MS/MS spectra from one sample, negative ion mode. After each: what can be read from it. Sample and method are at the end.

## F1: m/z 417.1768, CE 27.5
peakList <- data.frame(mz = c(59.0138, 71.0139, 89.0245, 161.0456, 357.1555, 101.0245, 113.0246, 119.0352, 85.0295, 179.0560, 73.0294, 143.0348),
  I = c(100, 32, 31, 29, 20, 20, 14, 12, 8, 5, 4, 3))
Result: Ion formula C19H29O10-; adduct and structure open.
Peak formulas, by exact mass: m/z 179.0560 C6H11O6-; m/z 161.0456 C6H9O5-; m/z 119.0352 C4H7O4-; m/z 113.0246 C5H5O3-; m/z 101.0245 C4H5O3-; m/z 89.0245 C3H5O3-; m/z 85.0295 C4H5O2-; m/z 71.0139 C3H3O2-; m/z 59.0138 C2H3O2-

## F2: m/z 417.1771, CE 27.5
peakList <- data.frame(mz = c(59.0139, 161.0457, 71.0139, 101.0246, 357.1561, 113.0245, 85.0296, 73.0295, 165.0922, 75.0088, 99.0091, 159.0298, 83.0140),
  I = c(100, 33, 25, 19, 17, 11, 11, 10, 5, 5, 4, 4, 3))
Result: Level 3: related to the [M-H]- ion of 2-(6-hydroxy-2,6-dimethylocta-2,7-dienoxy)-6-(hydroxymethyl)oxane-3,4,5-triol, C=CC(C)(O)CCC=C(C)COC1OC(CO)C(O)C(O)C1O, with +C3H2O3 (+86.0004 Da). 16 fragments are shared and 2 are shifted. Likely C19H30O10, observed as [M-H]-. The link is tentative.
Peak formulas, by exact mass: m/z 161.0457 C6H9O5-; m/z 159.0298 C6H7O5-; m/z 113.0245 C5H5O3-; m/z 101.0246 C4H5O3-; m/z 99.0091 C4H3O3-; m/z 85.0296 C4H5O2-; m/z 83.0140 C4H3O2-; m/z 75.0088 C2H3O3-; m/z 73.0295 C3H5O2-; m/z 71.0139 C3H3O2-; m/z 59.0139 C2H3O2-

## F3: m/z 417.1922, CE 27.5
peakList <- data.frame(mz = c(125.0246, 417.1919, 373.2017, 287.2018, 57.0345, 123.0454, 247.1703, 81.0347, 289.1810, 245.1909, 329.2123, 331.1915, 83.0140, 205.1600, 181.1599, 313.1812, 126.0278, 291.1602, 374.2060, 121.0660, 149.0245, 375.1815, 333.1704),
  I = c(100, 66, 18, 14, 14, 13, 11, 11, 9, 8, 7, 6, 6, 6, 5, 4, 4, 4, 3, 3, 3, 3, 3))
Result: C23H29O7-; most likely C23H30O7 as [M-H]-. No structure assigned.
Peak formulas, by exact mass: m/z 417.1919 C23H29O7- (precursor); m/z 329.2123 C21H29O3-; m/z 313.1812 C20H25O3-; m/z 289.1810 C18H25O3-; m/z 287.2018 C19H27O2-; m/z 247.1703 C16H23O2-; m/z 245.1909 C17H25O-; m/z 205.1600 C14H21O-; m/z 181.1599 C12H21O-; m/z 125.0246 C6H5O3-; m/z 123.0454 C7H7O2-; m/z 83.0140 C4H3O2-; m/z 81.0347 C5H5O-; m/z 57.0345 C3H5O-

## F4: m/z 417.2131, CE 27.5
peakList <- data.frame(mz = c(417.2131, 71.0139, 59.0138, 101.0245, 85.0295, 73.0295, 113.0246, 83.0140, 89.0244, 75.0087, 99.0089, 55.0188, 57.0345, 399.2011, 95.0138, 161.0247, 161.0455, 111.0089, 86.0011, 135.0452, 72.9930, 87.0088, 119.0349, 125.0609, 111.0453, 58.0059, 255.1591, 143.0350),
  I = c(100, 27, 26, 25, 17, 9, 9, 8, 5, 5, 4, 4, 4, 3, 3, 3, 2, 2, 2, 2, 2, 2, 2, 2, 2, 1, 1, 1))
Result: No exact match. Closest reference: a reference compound, CC(O)C=CC1C(C)C(OC2OC(CO)C(O)C(O)C2O)C(O)CC1(C)C ([M-H]- 389.2181), shifted by +27.9949 (+CO). 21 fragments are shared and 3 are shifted. So [M-H]- of C20H34O9.
Peak formulas, by exact mass: m/z 417.2131 C20H33O9- (precursor); m/z 161.0455 C6H9O5-; m/z 143.0350 C6H7O4-; m/z 119.0349 C4H7O4-; m/z 113.0246 C5H5O3-; m/z 111.0089 C5H3O3-; m/z 101.0245 C4H5O3-; m/z 99.0089 C4H3O3-; m/z 95.0138 C5H3O2-; m/z 89.0244 C3H5O3-; m/z 87.0088 C3H3O3-; m/z 85.0295 C4H5O2-; m/z 83.0140 C4H3O2-; m/z 75.0087 C2H3O3-; m/z 73.0295 C3H5O2-; m/z 72.9930 C2HO3-; m/z 71.0139 C3H3O2-; m/z 59.0138 C2H3O2-; m/z 57.0345 C3H5O-; m/z 55.0188 C3H3O-

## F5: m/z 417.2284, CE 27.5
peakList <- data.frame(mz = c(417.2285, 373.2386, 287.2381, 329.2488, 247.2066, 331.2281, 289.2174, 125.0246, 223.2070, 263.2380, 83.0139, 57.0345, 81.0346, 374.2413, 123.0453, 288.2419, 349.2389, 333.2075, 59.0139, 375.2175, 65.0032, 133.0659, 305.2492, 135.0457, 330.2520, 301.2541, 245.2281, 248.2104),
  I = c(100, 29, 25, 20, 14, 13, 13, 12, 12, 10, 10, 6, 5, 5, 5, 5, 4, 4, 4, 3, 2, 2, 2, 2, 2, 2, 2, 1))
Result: C24H33O6-; most likely C24H34O6 as [M-H]-. No structure assigned.
Candidates for C24H34O6 [M-H]-, with the chance of each: O=c1cc(O)cc(CCCCCCCCCCCCCCc2cc(O)cc(=O)o2)o1 (in silico): 0.13; none of these: 0.87
Peak formulas, by exact mass: m/z 417.2285 C24H33O6- (precursor); m/z 373.2386 C23H33O4-; m/z 333.2075 C20H29O4-; m/z 331.2281 C21H31O3-; m/z 329.2488 C22H33O2-; m/z 301.2541 C21H33O-; m/z 289.2174 C19H29O2-; m/z 287.2381 C20H31O-; m/z 247.2066 C17H27O-; m/z 245.2281 C18H29-; m/z 223.2070 C15H27O-; m/z 135.0457 C8H7O2-; m/z 133.0659 C9H9O-; m/z 125.0246 C6H5O3-; m/z 123.0453 C7H7O2-; m/z 83.0139 C4H3O2-; m/z 81.0346 C5H5O-; m/z 65.0032 C4HO-; m/z 59.0139 C2H3O2-; m/z 57.0345 C3H5O-

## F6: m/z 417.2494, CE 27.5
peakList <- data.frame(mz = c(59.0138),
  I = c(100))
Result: Ion formula C21H37O8-; adduct and structure open.
Peak formulas, by exact mass: m/z 59.0138 C2H3O2-

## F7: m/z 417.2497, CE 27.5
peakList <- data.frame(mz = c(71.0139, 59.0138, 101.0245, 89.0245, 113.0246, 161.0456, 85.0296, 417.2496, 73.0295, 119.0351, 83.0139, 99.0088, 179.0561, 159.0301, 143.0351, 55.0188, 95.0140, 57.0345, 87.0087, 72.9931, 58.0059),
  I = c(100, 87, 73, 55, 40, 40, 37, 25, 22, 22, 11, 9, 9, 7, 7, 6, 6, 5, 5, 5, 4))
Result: Ion formula C21H37O8-; adduct and structure open. Likely class: Prenol lipids.
Peak formulas, by exact mass: m/z 417.2496 C21H37O8- (precursor); m/z 179.0561 C6H11O6-; m/z 161.0456 C6H9O5-; m/z 159.0301 C6H7O5-; m/z 143.0351 C6H7O4-; m/z 119.0351 C4H7O4-; m/z 113.0246 C5H5O3-; m/z 101.0245 C4H5O3-; m/z 99.0088 C4H3O3-; m/z 95.0140 C5H3O2-; m/z 89.0245 C3H5O3-; m/z 87.0087 C3H3O3-; m/z 85.0296 C4H5O2-; m/z 83.0139 C4H3O2-; m/z 73.0295 C3H5O2-; m/z 72.9931 C2HO3-; m/z 71.0139 C3H3O2-; m/z 59.0138 C2H3O2-; m/z 57.0345 C3H5O-; m/z 55.0188 C3H3O-

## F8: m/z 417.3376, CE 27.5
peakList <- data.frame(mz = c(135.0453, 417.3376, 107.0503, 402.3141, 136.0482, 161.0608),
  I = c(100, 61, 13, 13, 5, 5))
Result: C27H45O3-; most likely C27H46O3 as [M-H]-. No structure assigned. Likely class: Prenol lipids.
Candidates for C27H46O3 [M-H]-, with the chance of each: Cc1cc(O)cc2c1OC(C)(CCCC(C)CCCC(C)CCCC(C)CO)CC2: 0.18; Cc1cc(O)cc2c1OC(C)C(CCCC(C)CCCC(C)CCCC(C)CO)C2 (in silico): 0.03; none of these: 0.79
Peak formulas, by exact mass: m/z 417.3376 C27H45O3- (precursor); m/z 402.3141 C26H42O3-•; m/z 161.0608 C10H9O2-; m/z 135.0453 C8H7O2-; m/z 107.0503 C7H7O-

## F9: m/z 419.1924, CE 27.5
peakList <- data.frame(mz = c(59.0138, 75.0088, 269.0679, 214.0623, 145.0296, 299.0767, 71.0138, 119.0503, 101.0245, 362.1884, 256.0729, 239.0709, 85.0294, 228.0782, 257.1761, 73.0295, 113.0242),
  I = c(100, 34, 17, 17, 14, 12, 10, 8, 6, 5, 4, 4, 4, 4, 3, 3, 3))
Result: Ion formula C19H31O10-; adduct and structure open.
Peak formulas, by exact mass: m/z 145.0296 C9H5O2-; m/z 119.0503 C8H7O-; m/z 101.0245 C4H5O3-; m/z 75.0088 C2H3O3-; m/z 71.0138 C3H3O2-; m/z 59.0138 C2H3O2-

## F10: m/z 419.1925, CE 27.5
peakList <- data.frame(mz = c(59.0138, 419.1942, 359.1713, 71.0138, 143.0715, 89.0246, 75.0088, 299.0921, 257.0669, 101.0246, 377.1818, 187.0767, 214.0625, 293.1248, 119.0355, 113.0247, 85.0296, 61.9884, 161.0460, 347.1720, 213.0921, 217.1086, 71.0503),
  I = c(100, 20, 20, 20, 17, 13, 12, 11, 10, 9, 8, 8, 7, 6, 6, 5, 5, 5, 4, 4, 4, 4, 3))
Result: Ion formula C19H31O10-; adduct and structure open.
Peak formulas, by exact mass: m/z 419.1942 C19H31O10- (precursor); m/z 377.1818 C17H29O9-; m/z 359.1713 C17H27O8-; m/z 293.1248 C12H21O8-; m/z 257.0669 C11H13O7-; m/z 187.0767 C12H11O2-; m/z 143.0715 C7H11O3-; m/z 119.0355 C4H7O4-; m/z 113.0247 C5H5O3-; m/z 101.0246 C4H5O3-; m/z 89.0246 C3H5O3-; m/z 85.0296 C4H5O2-; m/z 75.0088 C2H3O3-; m/z 71.0138 C3H3O2-; m/z 59.0138 C2H3O2-

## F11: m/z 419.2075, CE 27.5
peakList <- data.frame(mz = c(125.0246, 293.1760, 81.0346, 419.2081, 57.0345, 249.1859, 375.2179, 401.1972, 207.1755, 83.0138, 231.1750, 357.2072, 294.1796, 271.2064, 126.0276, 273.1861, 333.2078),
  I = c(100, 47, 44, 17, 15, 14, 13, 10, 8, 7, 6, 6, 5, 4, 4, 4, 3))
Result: Ion formula C23H31O7-; adduct and structure open.
Peak formulas, by exact mass: m/z 419.2081 C23H31O7- (precursor); m/z 401.1972 C23H29O6-; m/z 375.2179 C22H31O5-; m/z 357.2072 C22H29O4-; m/z 293.1760 C17H25O4-; m/z 249.1859 C16H25O2-; m/z 207.1755 C14H23O-; m/z 125.0246 C6H5O3-; m/z 83.0138 C4H3O2-; m/z 81.0346 C5H5O-; m/z 57.0345 C3H5O-

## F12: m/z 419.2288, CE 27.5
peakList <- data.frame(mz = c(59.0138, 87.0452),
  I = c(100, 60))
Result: Ion formula C20H35O9-; adduct and structure open.
Peak formulas, by exact mass: m/z 87.0452 C4H7O2-; m/z 59.0138 C2H3O2-

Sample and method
Study organism: Nephrolepis auriculata
Acquired on: Q Exactive
Project: Reference metabolome of Nephrolepis auriculata, several tissues, redundant spectra removed
